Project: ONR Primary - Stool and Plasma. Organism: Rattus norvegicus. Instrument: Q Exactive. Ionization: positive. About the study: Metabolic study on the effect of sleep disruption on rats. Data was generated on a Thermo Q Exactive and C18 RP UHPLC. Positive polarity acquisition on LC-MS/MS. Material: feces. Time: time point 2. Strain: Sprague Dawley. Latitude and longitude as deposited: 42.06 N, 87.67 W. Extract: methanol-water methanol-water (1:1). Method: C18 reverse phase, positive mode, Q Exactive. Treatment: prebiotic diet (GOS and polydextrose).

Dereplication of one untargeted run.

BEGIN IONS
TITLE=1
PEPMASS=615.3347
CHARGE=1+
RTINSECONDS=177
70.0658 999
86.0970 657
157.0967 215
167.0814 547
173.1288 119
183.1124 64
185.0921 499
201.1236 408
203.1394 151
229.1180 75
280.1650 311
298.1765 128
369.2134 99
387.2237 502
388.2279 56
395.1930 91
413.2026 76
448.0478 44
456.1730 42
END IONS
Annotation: C27H47N6O10+; most likely C27H46N6O10 as [M+H]+. No structure assigned. Likely class: Polypeptides.
Peak formulas, by exact mass: 70.0658 C4H8N+; 86.0970 C5H12N+; 157.0967 C7H13N2O2+; 167.0814 C8H11N2O2+; 173.1288 C8H17N2O2+; 183.1124 C9H15N2O2+; 185.0921 C8H13N2O3+; 201.1236 C9H17N2O3+; 203.1394 C9H19N2O3+; 229.1180 C10H17N2O4+; 280.1650 C12H20N6O2+•; 298.1765 C14H24N3O4+; 413.2026 C18H29N4O7+; 456.1730 C18H26N5O9+

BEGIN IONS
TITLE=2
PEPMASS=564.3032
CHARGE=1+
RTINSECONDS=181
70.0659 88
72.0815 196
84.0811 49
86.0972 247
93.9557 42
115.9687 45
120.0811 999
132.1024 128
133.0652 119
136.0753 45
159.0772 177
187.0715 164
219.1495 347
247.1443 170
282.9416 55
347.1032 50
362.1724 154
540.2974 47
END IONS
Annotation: C27H42N5O8+; most likely C27H41N5O8 as [M+H]+. No structure assigned. Likely class: Carboxylic acids and derivatives.
Peak formulas, by exact mass: 70.0659 C4H8N+; 72.0815 C4H10N+; 84.0811 C5H10N+; 86.0972 C5H12N+; 120.0811 C8H10N+; 132.1024 C6H14NO2+; 133.0652 C9H9O+; 136.0753 C8H10NO+; 159.0772 C6H11N2O3+; 187.0715 C7H11N2O4+; 219.1495 C13H19N2O+; 247.1443 C14H19N2O2+; 362.1724 C18H24N3O5+

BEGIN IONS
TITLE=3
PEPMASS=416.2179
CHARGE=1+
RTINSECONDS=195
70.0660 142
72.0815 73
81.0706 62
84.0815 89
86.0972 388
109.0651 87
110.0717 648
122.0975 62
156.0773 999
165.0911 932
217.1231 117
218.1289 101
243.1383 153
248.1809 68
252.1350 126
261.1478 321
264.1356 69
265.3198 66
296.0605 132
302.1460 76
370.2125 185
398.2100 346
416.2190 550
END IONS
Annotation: C22H30N3O5+; most likely C22H29N3O5 as [M+H]+. No structure assigned. Likely class: Carboxylic acids and derivatives.
Structure candidates for C22H29N3O5 [M+H]+, most likely first: Cc1c(C)c2c(c(C)c1O)CCC(C)(CCC(=O)NC(Cc1cnc[nH]1)C(=O)O)O2 (in silico), p=0.21; none of these, p=0.79
Peak formulas, by exact mass: 70.0660 C4H8N+; 72.0815 C4H10N+; 81.0706 C6H9+; 84.0815 C5H10N+; 86.0972 C5H12N+; 109.0651 C7H9O+; 110.0717 C5H8N3+; 122.0975 C8H12N+; 156.0773 C6H10N3O2+; 165.0911 C10H13O2+; 217.1231 C14H17O2+; 218.1289 C12H16N3O+; 243.1383 C16H19O2+; 252.1350 C12H18N3O3+; 261.1478 C14H19N3O2+•; 264.1356 C13H18N3O3+; 370.2125 C21H28N3O3+ loss of CH2O2; 416.2190 C22H30N3O5+ (precursor)
